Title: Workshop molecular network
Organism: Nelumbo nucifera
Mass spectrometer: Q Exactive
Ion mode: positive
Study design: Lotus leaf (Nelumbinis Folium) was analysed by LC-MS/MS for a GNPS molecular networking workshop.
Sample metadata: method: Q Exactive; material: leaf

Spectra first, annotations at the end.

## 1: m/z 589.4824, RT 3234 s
large: m/z 57.0706 [C4H9+], 71.0861 [C5H11+], 81.0704 [C6H9+], 95.0859 [C7H11+], 105.0701 [C8H9+], 109.1014 [C8H13+], 119.0856 [C9H11+], 121.1013 [C9H13+], 133.1011 [C10H13+], 147.1167 [C11H15+], 161.1323 [C12H17+], 241.1944 [C18H25+], 259.2052 [C18H27O+], 313.2732 [C19H37O3+]
## 2: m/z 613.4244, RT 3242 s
large: m/z 81.0703 [C6H9+], 89.0601, 93.0703 [C7H9+], 95.0859 [C7H11+], 105.0701 [C8H9+], 107.0857 [C8H11+], 109.1014 [C8H13+], 119.0855 [C9H11+], 121.1013 [C9H13+], 133.0859, 133.1011 [C10H13+], 145.1010 [C11H13+], 147.1166 [C11H15+], 159.1166 [C12H15+]
## 3: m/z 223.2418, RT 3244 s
large: m/z 55.0550 [C4H7+ (C12H24 lost)], 57.0706 [C4H9+ (C12H22 lost)], 69.0705 [C5H9+ (C11H22 lost)], 71.0861 [C5H11+ (C11H20 lost)], 83.0860 [C6H11+ (C10H20 lost)], 97.1015 [C7H13+ (C9H18 lost)], 101.9501, 111.1170 [C8H15+ (C8H16 lost)], 142.9763, 155.9744, 160.9868, 177.9561, 200.9721
small: m/z 119.9605

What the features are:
1 (589.4824): Likely formula C37H64O5 ([M+H]+, ion C37H65O5+). (p = 0.91)
2 (613.4244): Ion C41H57O4+; neutral C41H56O4, RDBE 14; structure open.
3 (223.2418): The ion is C16H31+.
